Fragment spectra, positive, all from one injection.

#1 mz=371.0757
201.0170=11%
253.0497=13% <C15H9O4+>
254.0587=23%
267.0275=24%
281.0456=53% <C16H9O5+>
282.0541=25%
309.0380=73% <C17H9O6+>
310.0461=40% <C17H10O6+•>
327.0493=54% <C17H11O7+>
338.0420=100% <C18H10O7+•>
Result: Likely formula C19H14O8 ([M+H]+, ion C19H15O8+). Observed at 5.9 min.

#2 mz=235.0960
77.0376=20% <C6H5+>
91.0536=68% <C7H7+>
115.0542=93% <C9H7+>
116.0608=34%
117.0693=22% <C9H9+>
127.0530=42%
128.0614=100% <C10H8+•>
129.0679=17%
131.0489=83% <C9H7O+>
174.0665=21% <C11H10O2+•>
Result: Likely formula C13H14O4 ([M+H]+, ion C13H15O4+). Observed at 5.7 min.

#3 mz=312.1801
167.0929=3%
179.0340=6%
180.1017=25% <C10H14NO2+>
182.1172=52% <C10H16NO2+>
182.2099=2%
210.1119=31% <C11H16NO3+>
228.1214=10% <C11H18NO4+>
294.1661=2%
294.9181=2%
312.1801=100% <C16H26NO5+ (precursor)>
Result: Likely formula C16H25NO5 ([M+H]+, ion C16H26NO5+). Observed at 5.5 min.
Possible structures for C16H25NO5 [M+H]+ (probability): Wasabidienone E, CCC(C)C(=O)OC1(C)C(=O)C(C)=C(OC)C=C1NCCO (45%); Phomaligin A, CCC(C)C(=O)C1=C(NCCO)C(C)(O)C(=O)C(C)=C1OC (15%); something else (40%)

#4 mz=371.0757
229.0498=18% <C13H9O4+>
254.0578=41% <C15H10O4+•>
264.0422=12%
271.0610=19% <C15H11O5+>
282.0520=100% <C16H10O5+•>
295.0247=16%
300.0639=19% <C16H12O6+•>
301.0691=19% <C16H13O6+>
315.0853=12% <C17H15O6+>
327.0481=25% <C17H11O7+>
Result: Likely formula C19H14O8 ([M+H]+, ion C19H15O8+). Observed at 5.8 min.

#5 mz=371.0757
226.0623=10%
229.0479=10% <C13H9O4+>
254.0572=25% <C15H10O4+•>
264.0414=16%
271.0602=16% <C15H11O5+>
282.0527=100% <C16H10O5+•>
295.0243=16%
300.0621=12% <C16H12O6+•>
301.0698=20% <C16H13O6+>
315.0858=18% <C17H15O6+>
Result: Likely formula C19H14O8 ([M+H]+, ion C19H15O8+). Observed at 5.7 min.

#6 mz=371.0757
254.0566=14% <C15H10O4+•>
267.0279=19%
281.0437=29% <C16H9O5+>
282.0518=28% <C16H10O5+•>
295.0233=15%
299.0544=20% <C16H11O6+>
309.0385=49% <C17H9O6+>
310.0465=39% <C17H10O6+•>
327.0494=50% <C17H11O7+>
338.0420=100% <C18H10O7+•>
Result: The ion is C19H15O8+. Observed at 5.9 min.

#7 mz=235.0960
43.0169=13%
128.0616=14% <C10H8+•>
129.0680=15%
131.0850=22% <C10H11+>
157.0635=16%
158.0710=10%
174.0665=35% <C11H10O2+•>
185.0591=12% <C12H9O2+>
189.0906=100% <C12H13O2+>
217.0863=59% <C13H13O3+>
Result: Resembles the [M+H]+ spectrum of 6-hydroxy-8-methoxy-3-methyl-3,4-dihydroisocoumarin (COc1cc(O)cc2c1C(=O)OC(C)C2, m/z 209.0808); the precursor differs by +C2H2. (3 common, 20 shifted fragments) Formula C13H14O4, [M+H]+. The formula is firmer than the structure. Observed at 5.7 min.

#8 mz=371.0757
282.0507=3% <C16H10O5+•>
300.0625=6% <C16H12O6+•>
301.0700=14% <C16H13O6+>
310.0463=2%
315.0860=24% <C17H15O6+>
329.0670=2%
338.0411=4% <C18H10O7+•>
343.0810=22% <C18H15O7+>
356.0525=3% <C18H12O8+•>
371.0760=100% <C19H15O8+ (precursor)>
Result: Likely formula C19H14O8 ([M+H]+, ion C19H15O8+). Observed at 5.7 min.
Possible structures for C19H14O8 [M+H]+ (probability): COc1ccc(O)c2c(=O)c3c(OC)cc4c(c3oc12)C1(O)C=COC1O4 (in silico) (13%); COc1cc(O)c2c(=O)c3c(OC)cc4c(c3oc2c1)C1(O)C=COC1O4 (in silico) (4%); Stemonone, COc1cc(O)c2c(=O)c3c(oc2c1)c(=O)oc1cc(OC)c(OC)cc13 (3%); something else (80%)

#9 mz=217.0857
69.0331=26% <C4H5O+>
91.0529=44%
103.0541=55% <C8H7+>
115.0538=45% <C9H7+>
117.0702=30% <C9H9+>
127.0536=88% <C10H7+>
128.0624=100% <C10H8+•>
130.0787=26%
131.0486=38% <C9H7O+>
146.0708=29%
Result: Ion formula probably C13H13O3+. Observed at 5.7 min.

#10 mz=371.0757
226.0625=13% <C14H10O3+•>
254.0569=24% <C15H10O4+•>
271.0603=17% <C15H11O5+>
282.0520=100% <C16H10O5+•>
286.0469=10% <C15H10O6+•>
295.0236=17%
300.0627=15% <C16H12O6+•>
301.0704=15% <C16H13O6+>
310.0461=12% <C17H10O6+•>
315.0856=22% <C17H15O6+>
Result: Likely formula C19H14O8 ([M+H]+, ion C19H15O8+). Observed at 5.7 min.

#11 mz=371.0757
226.0633=14% <C14H10O3+•>
229.0485=10% <C13H9O4+>
240.0414=18% <C14H8O4+•>
254.0570=22% <C15H10O4+•>
271.0600=14% <C15H11O5+>
282.0524=100% <C16H10O5+•>
295.0229=12%
300.0629=22% <C16H12O6+•>
301.0708=27% <C16H13O6+>
315.0859=24% <C17H15O6+>
Result: Likely formula C19H14O8 ([M+H]+, ion C19H15O8+). Observed at 5.8 min.

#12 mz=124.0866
42.0333=59% <C2H4N+>
43.0167=3%
55.9339=4%
67.9345=9%
68.0483=5%
83.0606=64% <C4H7N2+>
83.0877=2%
107.0588=9%
124.0868=100% <C6H10N3+ (precursor)>
Result: The ion is C6H10N3+. Observed at 6.1 min.

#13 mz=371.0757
282.0527=2%
300.0628=5% <C16H12O6+•>
301.0700=9% <C16H13O6+>
315.0861=22% <C17H15O6+>
328.0552=1%
329.0673=1%
338.0427=3% <C18H10O7+•>
343.0809=22% <C18H15O7+>
356.0521=2%
371.0767=100% <C19H15O8+ (precursor)>
Result: Likely formula C19H14O8 ([M+H]+, ion C19H15O8+). Observed at 5.8 min.
Possible structures for C19H14O8 [M+H]+ (probability): COc1ccc(O)c2c(=O)c3c(OC)cc4c(c3oc12)C1(O)C=COC1O4 (in silico) (13%); COc1cc(O)c2c(=O)c3c(OC)cc4c(c3oc2c1)C1(O)C=COC1O4 (in silico) (4%); Stemonone, COc1cc(O)c2c(=O)c3c(oc2c1)c(=O)oc1cc(OC)c(OC)cc13 (3%); something else (80%)

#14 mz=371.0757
282.0505=2%
300.0617=2%
301.0706=11% <C16H13O6+>
315.0865=29% <C17H15O6+>
328.0560=2%
329.0642=3% <C17H13O7+>
338.0384=2%
343.0807=20% <C18H15O7+>
356.0533=4% <C18H12O8+•>
371.0764=100% <C19H15O8+ (precursor)>
Result: Likely formula C19H14O8 ([M+H]+, ion C19H15O8+). Observed at 5.7 min.
Possible structures for C19H14O8 [M+H]+ (probability): COc1ccc(O)c2c(=O)c3c(OC)cc4c(c3oc12)C1(O)C=COC1O4 (in silico) (13%); COc1cc(O)c2c(=O)c3c(OC)cc4c(c3oc2c1)C1(O)C=COC1O4 (in silico) (4%); Stemonone, COc1cc(O)c2c(=O)c3c(oc2c1)c(=O)oc1cc(OC)c(OC)cc13 (3%); something else (80%)

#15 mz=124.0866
42.0331=64% <C2H4N+>
43.0170=5%
55.9337=7%
67.9340=12%
80.0491=7% <C5H6N+>
82.9378=5%
83.0603=48% <C4H7N2+>
124.0875=100% <C6H10N3+ (precursor)>
Result: The ion is C6H10N3+. Observed at 6.3 min.

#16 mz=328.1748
57.0693=5% <C4H9+>
129.0909=5% <C7H13O2+>
166.0865=3% <C9H12NO2+>
184.0964=8% <C9H14NO3+>
194.0810=14% <C10H12NO3+>
212.0925=16% <C10H14NO4+>
226.1076=12% <C11H16NO4+>
244.1160=3%
296.1494=40% <C15H22NO5+>
328.1758=100% <C16H26NO6+ (precursor)>
Result: Likely formula C16H25NO6 ([M+H]+, ion C16H26NO6+). Observed at 5.5 min.

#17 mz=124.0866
42.0332=31% <C2H4N+>
55.9342=3%
66.0337=7% <C4H4N+>
68.0576=2%
83.0601=43% <C4H7N2+>
107.0614=4%
124.0868=100% <C6H10N3+ (precursor)>
Result: The ion is C6H10N3+. Observed at 6.2 min.

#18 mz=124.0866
42.0331=65% <C2H4N+>
59.0593=6% <C2H7N2+>
67.0009=8%
82.9373=2%
83.0602=69% <C4H7N2+>
83.1098=3%
107.0592=40% <C6H7N2+>
124.0863=100% <C6H10N3+ (precursor)>
Result: The ion is C6H10N3+. Observed at 6.2 min.

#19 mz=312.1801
167.0937=9% <C9H13NO2+•>
170.0795=6%
180.1016=13% <C10H14NO2+>
182.1173=32% <C10H16NO2+>
210.1122=28% <C11H16NO3+>
227.1155=7% <C11H17NO4+•>
228.1228=13% <C11H18NO4+>
252.1569=7%
294.1699=19% <C16H24NO4+>
312.1807=100% <C16H26NO5+ (precursor)>
Result: Ion formula probably C16H26NO5+. Observed at 5.5 min.

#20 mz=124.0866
42.0329=92% <C2H4N+>
43.0533=14% <C3H7+>
55.9335=24%
66.0329=8% <C4H4N+>
67.9335=15%
73.9352=13%
83.0599=52% <C4H7N2+>
92.0035=15%
107.0606=19% <C6H7N2+>
124.0862=100% <C6H10N3+ (precursor)>
Result: The ion is C6H10N3+. Observed at 5.6 min.

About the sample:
Species: Aspergillus section Flavi
Instrument: Agilent Quadrupole Time-of-Flight LC/MS
Time: 7 days
Material: agar culture plugs
Extract: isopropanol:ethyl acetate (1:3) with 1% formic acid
Medium: Czapek yeast agar (CYA)
Dataset: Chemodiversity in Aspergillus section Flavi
